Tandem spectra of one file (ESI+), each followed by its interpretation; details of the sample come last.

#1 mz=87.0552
strong (>30%): 87.055 [C3H7N2O+ precursor]
medium (5-30%): 59.060 [C2H7N2+] 70.065 60.044 [C2H6NO+]
Annotation: C3H7N2O+; most likely C3H6N2O as [M+H]+. No structure assigned. Likely class: Carboxylic acids and derivatives. Retention time: 367 s. CE 35.
Chance of each structure for C3H6N2O [M+H]+: N-methanimidoyl-N-methylformamide, CN(C=N)C=O, p=29% | 3-aminoazetidin-2-one, NC1CNC1=O, p=7% | N-(methyliminomethyl)formamide, CN=CNC=O, p=5% | something else, p=59%

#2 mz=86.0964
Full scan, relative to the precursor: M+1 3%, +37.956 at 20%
strong (>30%): 86.096 [C5H12N+ precursor] 69.070 [C5H9+] 57.057 56.049 [C3H6N+]
medium (5-30%): 58.065 [C3H8N+] 70.065 [C4H8N+] 71.073
Annotation: Ion formula C5H12N+; adduct and structure open. May be an in-source fragment. Retention time: 379 s. CE 35.

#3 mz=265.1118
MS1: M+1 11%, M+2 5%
strong (>30%): 122.071 [C6H8N3+]
medium (5-30%): 144.048 [C6H10NOS+] 81.045 [C4H5N2+]
Annotation: Ion formula C12H17N4OS+; adduct and structure open. Likely class: Diazines. Retention time: 382 s. CE 35.

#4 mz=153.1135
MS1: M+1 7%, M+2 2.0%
strong (>30%): 95.060 [C5H7N2+]
medium (5-30%): 136.087 [C7H10N3+] 153.114 [C7H13N4+ precursor] 68.049 [C4H6N+]
weak (<5%): 112.087
Annotation: C7H13N4+; most likely C7H12N4 as [M+H]+. No structure assigned. Retention time: 384 s. CE 35.

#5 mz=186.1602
strong (>30%): 84.081 [C5H10N+] 130.159 [C8H20N+]
medium (5-30%): 86.060 [C4H8NO+] 72.081 [C4H10N+] 57.070 [C4H9+] 110.096 [C7H12N+] 86.096 [C5H12N+] 186.161 [C9H20N3O+ precursor] 70.065 [C4H8N+] 74.096 [C4H12N+] 155.118 [C8H15N2O+] 168.150 [C9H18N3+]
weak (<5%): 141.139 [C8H17N2+] 117.102
Annotation: Ion formula C9H20N3O+; adduct and structure open. Retention time: 384 s. CE 35.

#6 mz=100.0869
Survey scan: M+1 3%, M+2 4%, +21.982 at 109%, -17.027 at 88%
strong (>30%): 83.060 [C4H7N2+] 100.087 [C4H10N3+ precursor]
medium (5-30%): 56.049 [C3H6N+] 55.054
weak (<5%): 57.045 [C2H5N2+] 58.065 55.029
Annotation: C4H10N3+; most likely C4H9N3 as [M+H]+. No structure assigned. Retention time: 384 s. CE 35.

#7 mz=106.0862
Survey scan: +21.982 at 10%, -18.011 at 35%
strong (>30%): 106.086 [C4H12NO2+ precursor] 88.076 [C4H10NO+] 70.065 [C4H8N+]
medium (5-30%): 95.049 104.058
Annotation: Diethanolamine, OCCNCCO; C4H11NO2, [M+H]+. No standard was run. Likely class: Organonitrogen compounds. Retention time: 388 s. CE 35.
Chance of each structure for C4H11NO2 [M+H]+: Diethanolamine, OCCNCCO, p=93% | something else, p=7%

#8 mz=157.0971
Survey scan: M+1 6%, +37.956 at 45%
strong (>30%): 157.097 [C7H13N2O2+ precursor] 70.065 [C4H8N+]
medium (5-30%): 111.092 [C6H11N2+] 115.087 [C5H11N2O+]
Annotation: C7H13N2O2+; most likely C7H12N2O2 as [M+H]+. No structure assigned. Retention time: 398 s. CE 35.
Chance of each structure for C7H12N2O2 [M+H]+: 4-Homoectoine, CC1=NCCCC(C(=O)O)N1, p=18% | something else, p=82%

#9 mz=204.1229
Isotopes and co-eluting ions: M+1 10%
strong (>30%): 85.028 [C4H5O2+ acylcarnitine marker] 204.123 [C9H18NO4+ precursor]
medium (5-30%): 60.081 [C3H10N+ protonated trimethylamine] 145.050 [C6H9O4+]
weak (<5%): 144.102 [C7H14NO2+]
Annotation: Level 2: Acetylcarnitine | C9H17NO4 | [M+H]+ | CC(=O)OC(CC(=O)[O-])C[N+](C)(C)C In shorthand, CAR 2:0. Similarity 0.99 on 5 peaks. Retention time: 402 s. CE 35.

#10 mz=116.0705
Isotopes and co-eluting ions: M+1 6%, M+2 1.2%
strong (>30%): 58.065 [C3H8N+] 72.081 [C4H10N+] 59.073
medium (5-30%): 55.054 [C4H7+] 70.065 [C4H8N+]
weak (<5%): 95.049 57.057
Annotation: Ion formula C5H10NO2+; adduct and structure open. Retention time: 411 s. CE 35.

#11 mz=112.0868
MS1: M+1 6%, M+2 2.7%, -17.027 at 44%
strong (>30%): 95.060 [C5H7N2+]
medium (5-30%): 112.087 [C5H10N3+ precursor] 68.049 [C4H6N+] 83.060 [C4H7N2+]
weak (<5%): 82.052
Annotation: C5H9N3, seen as [M+H]+. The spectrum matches Histamine, NCCc1c[nH]cn1 (MSI level 2). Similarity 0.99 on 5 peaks. Retention time: 412 s. CE 35.

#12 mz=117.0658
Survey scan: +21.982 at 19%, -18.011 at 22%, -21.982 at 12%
strong (>30%): 117.066 [C4H9N2O2+ precursor] 71.060 [C3H7N2+] 76.039 [C2H6NO2+] 72.044 [C3H6NO+]
medium (5-30%): 100.039 [C4H6NO2+] 99.055 [C4H7N2O+]
weak (<5%): 67.889 74.060 [C3H8NO+] 73.083 58.065 [C3H8N+] 88.076 79.929
Annotation: Ion formula C4H9N2O2+; adduct and structure open. Retention time: 440 s. CE 35.

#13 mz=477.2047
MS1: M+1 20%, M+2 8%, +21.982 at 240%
strong (>30%): 239.107
weak (<5%): 131.118 [C6H15N2O+]
Annotation: Ion formula C16H37N4O8S2+; adduct and structure open. Likely class: Diazinanes. Retention time: 442 s. CE 35.

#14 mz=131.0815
strong (>30%): 88.076 [C4H10NO+] 131.082 [C5H11N2O2+ precursor] 70.065 [C4H8N+] 71.060 [C3H7N2+]
medium (5-30%): 84.081 113.071 [C5H9N2O+] 113.107 72.044 [C3H6NO+] 56.049 [C3H6N+] 129.102 86.060 [C4H8NO+] 90.055 [C3H8NO2+] 85.076 [C4H9N2+] 59.060 [C2H7N2+]
Annotation: C5H11N2O2+; most likely C5H10N2O2 as [M+H]+. No structure assigned. Retention time: 453 s. CE 35.

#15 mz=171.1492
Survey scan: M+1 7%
strong (>30%): 171.149 [C9H19N2O+ precursor] 72.044 [C3H6NO+] 89.071 [C3H9N2O+] 55.054 [C4H7+]
medium (5-30%): 83.086 [C6H11+] 64.924 130.897 50.009 143.118 [C7H15N2O+]
Annotation: C9H19N2O+; most likely C9H18N2O as [M+H]+. No structure assigned. Retention time: 454 s. CE 35.
Chance of each structure for C9H18N2O [M+H]+: 3-Cyclohexyl-1,1-dimethylurea, CN(C)C(=O)NC1CCCCC1, p=14% | something else, p=86%

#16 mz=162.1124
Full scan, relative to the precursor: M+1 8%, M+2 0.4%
strong (>30%): 162.113 [C7H16NO3+ precursor] 103.039 [C4H7O3+]
medium (5-30%): 60.081 [C3H10N+] 85.028 [C4H5O2+] 102.091 [C5H12NO+]
weak (<5%): 57.033 [C3H5O+] 58.065 [C3H8N+] 59.073
Annotation: Ion formula C7H16NO3+; adduct and structure open. Retention time: 457 s. CE 35.

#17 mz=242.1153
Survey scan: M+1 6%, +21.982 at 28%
strong (>30%): 125.000 [C2H6O4P+] 242.116 [C8H21NO5P+ precursor] 86.096 [C5H12N+] 104.107 [C5H14NO+]
medium (5-30%): 184.074 [C5H15NO4P+] 98.984 [H4O4P+] 60.081 [C3H10N+]
weak (<5%): 183.042 [C5H12O5P+] 71.073 165.032 159.970
Annotation: Ion formula C8H21NO5P+; adduct and structure open. Retention time: 458 s. CE 35.
Chance of each structure: C[N+](C)(C)CCOP(=O)(O)OCCCO as [M+H]+, p=17% | CC(O)COP(=O)([O-])OCC[N+](C)(C)C as [M+H]+ (in silico), p=10% | CC(CO)OP(=O)([O-])OCC[N+](C)(C)C as [M+H]+ (in silico), p=5% | something else, p=68%

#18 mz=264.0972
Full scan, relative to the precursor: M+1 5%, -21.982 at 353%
strong (>30%): 205.024 [C5H11NaO5P+] 149.096
medium (5-30%): 264.098 [C8H20NNaO5P+ precursor] 86.096 [C5H12N+] 121.065 [C8H9O+] 88.076 [C4H10NO+] 128.107 [C7H14NO+] 164.930
weak (<5%): 104.107 151.820
Annotation: Ion formula C8H20NNaO5P+; adduct and structure open. This ion alone may not settle the call. Retention time: 461 s. CE 35.

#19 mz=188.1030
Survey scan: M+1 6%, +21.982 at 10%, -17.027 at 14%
strong (>30%): 84.044 [C4H6NO+] 171.077 [C7H11N2O3+] 130.050 [C5H8NO3+]
medium (5-30%): 188.103 [C7H14N3O3+ precursor]
weak (<5%): 143.082 56.049 60.044 129.066 59.060 85.028 99.055 56.081
Annotation: C7H14N3O3+; most likely C7H13N3O3 as [M+H]+. No structure assigned. Likely class: Carboxylic acids and derivatives. Retention time: 463 s. CE 35.
Chance of each structure for C7H13N3O3 [M+H]+: CC(=N)NC(=O)CCC(N)C(=O)O (in silico), p=13% | CC(=O)NC(CCC(=N)N)C(=O)O (in silico), p=5% | 5-amino-2-(1-aminoethylideneamino)-5-oxopentanoic acid, CC(N)=NC(CCC(N)=O)C(=O)O, p=5% | something else, p=77%

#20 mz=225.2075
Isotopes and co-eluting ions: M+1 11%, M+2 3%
strong (>30%): 96.081 [C6H10N+] 208.181 [C12H22N3+]
medium (5-30%): 225.208 [C12H25N4+ precursor] 70.065 [C4H8N+] 139.123 [C8H15N2+] 113.107 [C6H13N2+] 101.950 142.948
weak (<5%): 98.096 164.930 94.065 82.065 165.138 124.938
Annotation: C12H25N4+; most likely C12H24N4 as [M+H]+. No structure assigned. Retention time: 466 s. CE 35.
Chance of each structure for C12H24N4 [M+H]+: CC1CC2NC(C)NC3NC(C)CC(N1)C23, p=18% | 5,12-dimethyl-1,4,8,11-tetrazacyclotetradeca-4,11-diene, CC1=NCCNCCC(C)=NCCNCC1, p=8% | CC1CC2NC(C)CC3NC(C)CC(N1)N32, p=7% | something else, p=67%

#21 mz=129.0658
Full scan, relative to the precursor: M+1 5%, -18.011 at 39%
strong (>30%): 83.060 [C4H7N2+]
medium (5-30%): 129.066 [C5H9N2O2+ precursor] 101.107 56.049 [C3H6N+] 87.092 58.065 [C3H8N+]
weak (<5%): 111.092
Annotation: Ion formula C5H9N2O2+; adduct and structure open. Retention time: 473 s. CE 35.
Chance of each structure: Glutamine, NC(=O)CCC(N)C(=O)O as [M+H-H2O]+, p=30% | 2-Amino-4-cyanobutanoic acid, N#CCCC(N)C(=O)O as [M+H]+, p=17% | 5-amino-3,4-dihydro-2H-pyrrole-2-carboxylic acid, NC1=NC(C(=O)O)CC1 as [M+H]+, p=6% | something else, p=47%

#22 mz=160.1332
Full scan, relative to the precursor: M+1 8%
strong (>30%): 160.133 [C8H18NO2+ precursor] 55.054 [C4H7+] 101.060 [C5H9O2+]
medium (5-30%): 60.081 [C3H10N+] 132.121 83.049 [C5H7O+]
weak (<5%): 59.049 [C3H7O+] 131.118 132.116 58.065 114.111 59.073 70.065 69.973
Annotation: Ion formula C8H18NO2+; adduct and structure open. Retention time: 474 s. CE 35.

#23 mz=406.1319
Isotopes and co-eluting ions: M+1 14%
strong (>30%): 406.133 [C14H25NNaO11+ precursor]
medium (5-30%): 388.122 [C14H23NNaO10+] 305.085 [C10H18NaO9+]
weak (<5%): 244.079 [C8H15NNaO6+] 203.052 [C6H12NaO6+] 226.069 [C8H13NNaO5+] 365.105 170.152 205.147 258.856 125.860 126.868 89.050
Annotation: Formula C14H25NO11, ion [M+Na]+. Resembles Gal.beta.1-4GlcNAc (CC(=O)NC1C(O)OC(CO)C(OC2OC(CO)C(O)C(O)C2O)C1O) but not peak for peak; possibly an isomer. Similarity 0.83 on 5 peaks. Retention time: 475 s. CE 35.

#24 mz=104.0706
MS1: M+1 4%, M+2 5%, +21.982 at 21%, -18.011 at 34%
strong (>30%): 87.044 [C4H7O2+] 58.065 [C3H8N+]
medium (5-30%): 69.033 [C4H5O+] 86.060 [C4H8NO+] 104.071 [C4H10NO2+ precursor]
weak (<5%): 68.049 79.050
Annotation: Ion formula C4H10NO2+; adduct and structure open. Retention time: 476 s. CE 35.

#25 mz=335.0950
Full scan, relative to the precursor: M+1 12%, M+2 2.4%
strong (>30%): 335.096 [C11H20NaO10+ precursor]
medium (5-30%): 317.085 [C11H18NaO9+]
weak (<5%): 185.042 [C6H10NaO5+] 155.032
Annotation: C11H20NaO10+; most likely C11H20O10 as [M+Na]+. No structure assigned. Retention time: 476 s. CE 35.
Chance of each structure for C11H20O10 [M+Na]+: Gaxilose, O=CC(O)C(O)C(CO)OC1OC(CO)C(O)C(O)C1O, p=20% | 2-O-b-Galactopyranosyl-xylose, OCC1OC(OC2C(O)OCC(O)C2O)C(O)C(O)C1O, p=11% | Galactose-beta-1,4-xylose, OCC1OC(OC2COC(O)C(O)C2O)C(O)C(O)C1O, p=9% | beta-Gal-(1->3)-Ara, OCC1OC(OC2C(O)COC(O)C2O)C(O)C(O)C1O, p=8% | something else, p=52%

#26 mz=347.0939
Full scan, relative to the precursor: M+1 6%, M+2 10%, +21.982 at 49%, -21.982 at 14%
strong (>30%): 347.095 [C10H23N2O7S2+ precursor]
medium (5-30%): 112.099 221.096 [C8H17N2O3S+] 239.106 [C8H19N2O4S+] 196.064 [C6H14NO4S+]
weak (<5%): 192.056 84.081 [C5H10N+] 97.076 [C5H9N2+] 70.065 [C4H8N+] 152.038 [C4H10NO3S+] 164.038 [C5H10NO3S+] 314.901 211.158 323.137
Annotation: C10H23N2O7S2+; most likely C10H22N2O7S2 as [M+H]+. No structure assigned. Likely class: Diazinanes. Retention time: 481 s. CE 35.
Chance of each structure for C10H22N2O7S2 [M+H]+: O=S(=O)(O)CCOCCN1CCN(CCS(=O)(=O)O)CC1 (in silico), p=21% | O=S(=O)(O)CCOS(=O)(=O)CCN1CCN(CCO)CC1, p=5% | something else, p=74%

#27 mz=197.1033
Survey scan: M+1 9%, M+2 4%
strong (>30%): 110.071 [C5H8N3+] 95.060 [C5H7N2+]
medium (5-30%): 152.082 [C7H10N3O+] 132.958 83.060 [C4H7N2+] 180.077 [C8H10N3O2+] 179.093 [C8H11N4O+] 155.975
weak (<5%): 137.107 93.045 [C5H5N2+] 68.050 [C4H6N+] 150.969 179.118 70.958
Annotation: C8H13N4O2+; most likely C8H12N4O2 as [M+H]+. No structure assigned. Retention time: 491 s. CE 35.
Chance of each structure for C8H12N4O2 [M+H]+: 2-acetamido-3-(1H-imidazol-5-yl)propanamide, CC(=O)NC(Cc1cnc[nH]1)C(N)=O, p=43% | N-acetyl-2-amino-3-(1H-imidazol-5-yl)propanamide, CC(=O)NC(=O)C(N)Cc1cnc[nH]1, p=32% | something else, p=25%

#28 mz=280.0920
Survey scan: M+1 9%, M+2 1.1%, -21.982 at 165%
strong (>30%): 221.019 [C5H11NaO6P+ from *CCOP(=O)([O-])OCC(O)CO] 104.107 [C5H14NO+ choline] 280.093 [C8H20NNaO6P+ precursor]
medium (5-30%): 86.097 [C5H12N+]
Annotation: Glycero-3-phosphocholine, C[N+](C)(C)CCOP(=O)([O-])OCC(O)CO; C8H20NO6P, [M+Na]+. No standard was run. Retention time: 493 s. CE 35.
Chance of each structure for C8H20NO6P [M+Na]+: Glycero-3-phosphocholine, C[N+](C)(C)CCOP(=O)([O-])OCC(O)CO, p=98% | something else, p=2%

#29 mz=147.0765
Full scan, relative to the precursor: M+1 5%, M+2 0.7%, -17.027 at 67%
strong (>30%): 84.044 [C4H6NO+] 130.050 [C5H8NO3+]
medium (5-30%): 56.049 [C3H6N+]
weak (<5%): 147.077 [C5H11N2O3+ precursor] 101.071 [C4H9N2O+] 102.055 [C4H8NO2+]
Annotation: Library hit: Glutamine; C5H10N2O3; [M+H]+; N=C(O)CCC(N)C(=O)O. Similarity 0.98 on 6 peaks. Retention time: 497 s. CE 35.

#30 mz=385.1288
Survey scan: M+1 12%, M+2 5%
strong (>30%): 136.062 [C5H6N5+ protonated adenine] 134.027 [C4H8NO2S+ from *SCCC(N)C(=O)O]
medium (5-30%): 88.022 [C3H6NS+] 250.075 385.130 [C14H21N6O5S+ precursor]
weak (<5%): 232.065 [C10H10N5S+]
Annotation: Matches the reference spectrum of S-adenosylhomocysteine. Formula C14H20N6O5S, ion [M+H]+, structure OC1C(CSCCC(N)C(=O)O)OC(n2cnc3c(N)ncnc32)C1O. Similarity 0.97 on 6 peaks. Retention time: 502 s. CE 35.

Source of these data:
Source: Homo sapiens
Acquired on: Thermo Orbitrap Fusion Lumos Tribrid
This injection: method: HILIC positive mode; clinical group: leukemia; material: pre-infusion CD19 CAR-T cells; sample source: CAR-T cells; outcome: Long term responders
Data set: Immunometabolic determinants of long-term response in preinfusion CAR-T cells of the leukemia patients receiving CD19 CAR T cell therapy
